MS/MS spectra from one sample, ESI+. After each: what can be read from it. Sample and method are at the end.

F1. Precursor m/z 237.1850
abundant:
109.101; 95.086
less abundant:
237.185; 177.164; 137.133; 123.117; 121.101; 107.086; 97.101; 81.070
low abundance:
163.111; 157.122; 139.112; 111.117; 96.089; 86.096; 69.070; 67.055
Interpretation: Fragment formulas: 109.101 C8H13+, 95.086 C7H11+, 81.070 C6H9+. Likely formula C15H24O2 ([M+H]+, ion C15H25O2+). (p = 0.87). Eluted at 190 s.

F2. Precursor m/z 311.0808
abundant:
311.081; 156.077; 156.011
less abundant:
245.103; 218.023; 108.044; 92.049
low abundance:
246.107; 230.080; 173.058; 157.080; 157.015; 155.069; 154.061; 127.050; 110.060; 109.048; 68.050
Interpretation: Fragment formulas: 156.077 C6H10N3O2+, 156.011 C6H6NO2S+, 108.044 C6H6NO+. Putatively Sulfadimethoxine (C12H14N4O4S, [M+H]+): COc1cc(NS(=O)(=O)c2ccc(N)cc2)nc(OC)n1 The spectrum does not separate it from Sulfadoxine (COc1ncnc(NS(=O)(=O)c2ccc(N)cc2)c1OC). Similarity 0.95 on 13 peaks. Eluted at 202 s.

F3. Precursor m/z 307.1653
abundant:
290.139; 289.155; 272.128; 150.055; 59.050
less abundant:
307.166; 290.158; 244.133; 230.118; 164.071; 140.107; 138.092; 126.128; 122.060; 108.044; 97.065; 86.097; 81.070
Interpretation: Assigned ions: 289.155 C16H21N2O3+, 150.055 C8H8NO2+. The ion is C16H23N2O4+. (p = 0.98). Eluted at 192 s.

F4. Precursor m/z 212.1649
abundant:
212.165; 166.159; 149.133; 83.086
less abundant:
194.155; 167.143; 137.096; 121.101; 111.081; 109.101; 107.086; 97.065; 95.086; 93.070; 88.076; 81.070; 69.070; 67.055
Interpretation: Main product ions: 166.159 C11H20N+, 149.133 C11H17+, 83.086 C6H11+. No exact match. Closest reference: Dodecanedioic acid, O=C(O)CCCCCCCCCCC(=O)O ([M+H-H2O]+ 213.1485), shifted by -0.9840 (+HN -O). (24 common, 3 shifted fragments) Ion formula C12H22NO2+. The link is tentative. Eluted at 213 s.

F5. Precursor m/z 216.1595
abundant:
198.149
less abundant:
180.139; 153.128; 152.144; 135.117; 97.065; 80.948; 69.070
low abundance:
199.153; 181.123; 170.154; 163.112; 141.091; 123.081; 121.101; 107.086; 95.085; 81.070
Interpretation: Peaks explained: 198.149 C11H20NO2+, 135.117 C10H15+. Likely formula C11H21NO3 ([M+H]+, ion C11H22NO3+). (p = 0.97). Eluted at 195 s.
Ranked candidates for C11H21NO3 [M+H]+: 11-amino-11-oxoundecanoic acid, NC(=O)CCCCCCCCCC(=O)O (in silico), p=19%; 11-amino-2-oxoundecanoic acid, NCCCCCCCCCC(=O)C(=O)O, p=3%; not listed, p=78%

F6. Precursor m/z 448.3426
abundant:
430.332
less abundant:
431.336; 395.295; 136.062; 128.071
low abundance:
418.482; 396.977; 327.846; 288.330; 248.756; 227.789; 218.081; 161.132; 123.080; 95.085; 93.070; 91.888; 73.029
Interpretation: Fragment formulas: 430.332 C27H44NO3+, 395.295 C27H39O2+. The ion is C27H46NO4+. (p = 0.98). Eluted at 210 s.

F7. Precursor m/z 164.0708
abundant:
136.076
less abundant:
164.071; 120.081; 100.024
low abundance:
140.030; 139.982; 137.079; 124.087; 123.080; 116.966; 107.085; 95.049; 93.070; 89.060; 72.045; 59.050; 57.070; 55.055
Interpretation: Fragment formulas: 136.076 C8H10NO+, 120.081 C8H10N+, 93.070 C7H9+, 55.055 C4H7+. The ion is C9H10NO2+. (p = 0.95). Eluted at 198 s.

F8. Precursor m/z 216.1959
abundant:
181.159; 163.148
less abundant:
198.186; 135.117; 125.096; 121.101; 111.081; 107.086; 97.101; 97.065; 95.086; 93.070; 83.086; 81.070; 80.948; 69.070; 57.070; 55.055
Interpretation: Fragments: 181.159 C12H21O+, 163.148 C12H19+. The ion is C12H26NO2+. (p = 1.00). Eluted at 216 s.

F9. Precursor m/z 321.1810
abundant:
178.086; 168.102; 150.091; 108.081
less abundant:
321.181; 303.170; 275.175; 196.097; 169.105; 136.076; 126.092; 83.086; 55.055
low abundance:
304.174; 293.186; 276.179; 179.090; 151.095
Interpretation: Assigned ions: 168.102 C9H14NO2+, 150.091 C9H12NO+. Likely formula C17H24N2O4 ([M+H]+, ion C17H25N2O4+). (p = 0.92). Eluted at 200 s.

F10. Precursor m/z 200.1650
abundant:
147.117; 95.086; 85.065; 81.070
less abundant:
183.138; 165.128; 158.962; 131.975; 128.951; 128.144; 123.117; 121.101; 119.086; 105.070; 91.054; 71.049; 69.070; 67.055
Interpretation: Peaks explained: 95.086 C7H11+, 81.070 C6H9+. The ion is C11H22NO2+. (p = 0.96). Eluted at 205 s.

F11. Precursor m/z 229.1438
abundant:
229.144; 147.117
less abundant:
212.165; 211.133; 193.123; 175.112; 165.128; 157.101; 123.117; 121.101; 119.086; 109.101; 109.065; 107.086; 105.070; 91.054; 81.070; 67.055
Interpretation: Fragment formulas: 165.128 C11H17O+, 147.117 C11H15+, 81.070 C6H9+. Tentative: FA 12:2;O2 (C12H20O4, [M+H]+). Eluted at 186 s.

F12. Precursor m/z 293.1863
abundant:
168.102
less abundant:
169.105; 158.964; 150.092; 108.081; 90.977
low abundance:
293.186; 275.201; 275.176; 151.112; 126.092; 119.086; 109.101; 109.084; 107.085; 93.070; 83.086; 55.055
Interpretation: Fragments: 168.102 C9H14NO2+, 150.092 C9H12NO+, 108.081 C7H10N+, 83.086 C6H11+. The ion is C16H25N2O3+. (p = 0.98). Eluted at 214 s.

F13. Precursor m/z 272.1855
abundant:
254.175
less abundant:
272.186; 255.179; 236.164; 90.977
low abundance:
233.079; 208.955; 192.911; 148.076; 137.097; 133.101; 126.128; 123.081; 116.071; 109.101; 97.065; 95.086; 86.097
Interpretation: Peaks explained: 254.175 C14H24NO3+, 236.164 C14H22NO2+. Tentative composition C14H26NO4+. (p = 0.73). Eluted at 191 s.

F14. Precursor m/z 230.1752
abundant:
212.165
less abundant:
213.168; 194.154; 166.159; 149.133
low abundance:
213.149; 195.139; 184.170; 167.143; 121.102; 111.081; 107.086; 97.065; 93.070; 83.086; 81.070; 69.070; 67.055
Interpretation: Fragments: 212.165 C12H22NO2+, 166.159 C11H20N+. Likely formula C12H23NO3 ([M+H]+, ion C12H24NO3+). (p = 0.98). Eluted at 212 s.
Ranked candidates for C12H23NO3 [M+H]+: 12-amino-12-oxododecanoic acid, NC(=O)CCCCCCCCCCC(=O)O (in silico), p=21%; not listed, p=79%

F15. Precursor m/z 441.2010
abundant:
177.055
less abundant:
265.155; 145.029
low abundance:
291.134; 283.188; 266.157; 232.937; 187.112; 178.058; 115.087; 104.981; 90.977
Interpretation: The precursor loses C10H8O3 (a feruloyl unit) to 265.155. Characteristic ions: 177.055 feruloyl acylium. Level 3: C24H28N2O6 | [M+H]+ | Diferuloyl putrescine or isomer | COc1cc(C=CC(=O)NCCCCNC(=O)C=Cc2ccc(O)c(OC)c2)ccc1O. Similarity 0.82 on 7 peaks. Eluted at 204 s.

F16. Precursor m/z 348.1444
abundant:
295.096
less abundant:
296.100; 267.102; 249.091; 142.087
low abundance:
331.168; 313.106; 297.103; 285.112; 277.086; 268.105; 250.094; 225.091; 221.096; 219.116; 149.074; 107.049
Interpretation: Peaks explained: 295.096 C18H15O4+, 267.102 C17H15O3+. Likely formula C18H18O6 ([M+NH4]+, ion C18H22NO6+). (p = 0.97). Eluted at 189 s.
Ranked candidates for C18H18O6 [M+NH4]+: O=C(O)CCc1ccc(O)c(-c2cc(CCC(=O)O)ccc2O)c1, p=21%; 2,2-bis(3-hydroxyphenyl)hexanedioic acid, O=C(O)CCCC(C(=O)O)(c1cccc(O)c1)c1cccc(O)c1, p=5%; not listed, p=74%

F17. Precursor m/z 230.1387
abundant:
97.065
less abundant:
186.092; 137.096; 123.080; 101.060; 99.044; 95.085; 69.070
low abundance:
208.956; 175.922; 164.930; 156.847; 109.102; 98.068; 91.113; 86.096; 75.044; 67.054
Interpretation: Fragments: 99.044 C5H7O2+, 97.065 C6H9O+. The ion is C11H20NO4+. (p = 0.95). Eluted at 195 s.

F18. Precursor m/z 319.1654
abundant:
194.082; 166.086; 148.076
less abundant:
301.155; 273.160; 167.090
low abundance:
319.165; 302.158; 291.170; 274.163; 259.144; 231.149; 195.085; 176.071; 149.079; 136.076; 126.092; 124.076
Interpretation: Fragment formulas: 194.082 C10H12NO3+, 166.086 C9H12NO2+, 148.076 C9H10NO+. Likely formula C17H22N2O4 ([M+H]+, ion C17H23N2O4+). (p = 0.96). Eluted at 192 s.

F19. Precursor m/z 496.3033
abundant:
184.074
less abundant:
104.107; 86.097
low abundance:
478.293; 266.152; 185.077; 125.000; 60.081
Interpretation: Assigned ions: 184.074 C5H15NO4P+, 104.107 C5H14NO+. Lipid PC 15:0 (C23H46NO8P, [M+H]+); chains and positions are not fixed. (p = 0.94). Eluted at 197 s.

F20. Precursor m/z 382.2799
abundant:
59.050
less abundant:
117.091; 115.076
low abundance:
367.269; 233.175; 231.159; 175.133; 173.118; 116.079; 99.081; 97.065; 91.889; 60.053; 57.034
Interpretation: Likely formula C18H36O7 ([M+NH4]+, ion C18H40NO7+). (p = 0.97). Eluted at 209 s.
